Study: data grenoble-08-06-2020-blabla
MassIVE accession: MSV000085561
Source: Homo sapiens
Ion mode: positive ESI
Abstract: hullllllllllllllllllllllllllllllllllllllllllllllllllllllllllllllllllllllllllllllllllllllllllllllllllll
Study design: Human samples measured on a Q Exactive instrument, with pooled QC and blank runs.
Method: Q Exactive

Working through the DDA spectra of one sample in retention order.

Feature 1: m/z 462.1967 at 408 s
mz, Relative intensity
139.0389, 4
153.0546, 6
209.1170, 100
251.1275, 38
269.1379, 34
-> Likely formula C20H28O11 ([M+NH4]+, ion C20H32NO11+).
Fragment ions: 209.1170 = C12H17O3+; 153.0546 = C8H9O3+; 139.0389 = C7H7O3+

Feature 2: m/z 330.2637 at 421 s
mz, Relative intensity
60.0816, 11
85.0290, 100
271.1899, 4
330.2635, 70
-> Fragments are those of a acylcarnitine. Mass fits CAR 11:0, C18H35NO4, as [M+H]+. Branching and the place of the chain on the backbone are not determined.
Fragment ions: 330.2635 = C18H36NO4+ precursor; 85.0290 = C4H5O2+; 60.0816 = C3H10N+

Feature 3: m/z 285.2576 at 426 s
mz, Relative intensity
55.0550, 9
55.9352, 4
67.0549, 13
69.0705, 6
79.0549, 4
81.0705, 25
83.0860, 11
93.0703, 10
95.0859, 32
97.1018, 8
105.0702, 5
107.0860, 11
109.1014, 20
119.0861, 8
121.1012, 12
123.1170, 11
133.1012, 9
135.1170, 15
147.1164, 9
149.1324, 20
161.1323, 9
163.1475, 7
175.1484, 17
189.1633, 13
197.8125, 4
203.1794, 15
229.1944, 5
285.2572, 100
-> The ion is C21H33+. Class: Steroids and steroid derivatives.
Possible structures (probability): pregnanediol, CC(O)C1CCC2C3CCC4CC(O)CCC4(C)C3CCC12C as [M+H-2H2O]+ (0.45); 5alpha-pregnene-3beta-ol, C=CC1CCC2C3CCC4CC(O)CCC4(C)C3CCC12C as [M+H-H2O]+ (0.04); not listed (0.51)
Fragment ions: 285.2572 = C21H33+ precursor; 203.1794 = C15H23+ (loss of C6H10); 175.1484 = C13H19+ (loss of C8H14); 161.1323 = C12H17+ (loss of C9H16); 149.1324 = C11H17+ (loss of C10H16); 147.1164 = C11H15+ (loss of C10H18); 135.1170 = C10H15+ (loss of C11H18); 133.1012 = C10H13+ (loss of C11H20); 123.1170 = C9H15+ (loss of C12H18); 121.1012 = C9H13+ (loss of C12H20); 119.0861 = C9H11+ (loss of C12H22); 109.1014 = C8H13+ (loss of C13H20); 107.0860 = C8H11+ (loss of C13H22); 105.0702 = C8H9+ (loss of C13H24); 97.1018 = C7H13+ (loss of C14H20); 95.0859 = C7H11+ (loss of C14H22); 93.0703 = C7H9+ (loss of C14H24); 83.0860 = C6H11+; 81.0705 = C6H9+; 79.0549 = C6H7+; 69.0705 = C5H9+; 67.0549 = C5H7+; 55.0550 = C4H7+

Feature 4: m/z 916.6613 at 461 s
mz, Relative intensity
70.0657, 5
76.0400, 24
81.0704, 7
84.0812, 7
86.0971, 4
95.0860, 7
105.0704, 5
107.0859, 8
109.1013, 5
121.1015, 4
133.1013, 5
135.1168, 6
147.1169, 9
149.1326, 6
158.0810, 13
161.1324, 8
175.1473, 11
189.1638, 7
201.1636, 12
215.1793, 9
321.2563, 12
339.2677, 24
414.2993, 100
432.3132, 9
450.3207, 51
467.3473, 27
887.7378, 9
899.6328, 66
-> Glycoursodeoxycholic acid, CC(CCC(=O)NCC(=O)O)C1CCC2C3C(O)CC4CC(O)CCC4(C)C3CCC12C or a close isomer (C26H43NO5, [2M+NH4]+). Class: Steroids and steroid derivatives. This ion alone may not settle the call.
Fragment ions: 432.3132 = C26H42NO4+; 339.2677 = C22H33N3+•; 215.1793 = C16H23+; 201.1636 = C15H21+; 189.1638 = C14H21+; 161.1324 = C12H17+; 158.0810 = C7H12NO3+; 149.1326 = C11H17+; 147.1169 = C11H15+; 135.1168 = C10H15+; 133.1013 = C10H13+; 121.1015 = C9H13+; 109.1013 = C8H13+; 107.0859 = C8H11+; 105.0704 = C8H9+; 95.0860 = C7H11+; 86.0971 = C5H12N+; 84.0812 = C5H10N+; 81.0704 = C6H9+; 76.0400 = C2H6NO2+; 70.0657 = C4H8N+

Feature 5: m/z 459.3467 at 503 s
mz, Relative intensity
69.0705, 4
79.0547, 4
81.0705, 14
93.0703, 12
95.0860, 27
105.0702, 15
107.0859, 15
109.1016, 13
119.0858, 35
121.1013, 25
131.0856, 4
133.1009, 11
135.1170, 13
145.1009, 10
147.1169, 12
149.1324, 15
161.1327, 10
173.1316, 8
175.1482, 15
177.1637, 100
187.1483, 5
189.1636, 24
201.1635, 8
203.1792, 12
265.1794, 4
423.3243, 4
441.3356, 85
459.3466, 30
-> Likely formula C29H46O4 ([M+H]+, ion C29H47O4+). Class: Prenol lipids.
Fragment ions: 459.3466 = C29H47O4+ precursor; 203.1792 = C15H23+; 201.1635 = C15H21+; 189.1636 = C14H21+; 187.1483 = C14H19+; 177.1637 = C13H21+; 175.1482 = C13H19+; 161.1327 = C12H17+; 149.1324 = C11H17+; 147.1169 = C11H15+; 145.1009 = C11H13+; 135.1170 = C10H15+; 133.1009 = C10H13+; 131.0856 = C10H11+; 121.1013 = C9H13+; 119.0858 = C9H11+; 109.1016 = C8H13+; 107.0859 = C8H11+; 105.0702 = C8H9+; 95.0860 = C7H11+; 93.0703 = C7H9+; 81.0705 = C6H9+; 79.0547 = C6H7+; 69.0705 = C5H9+
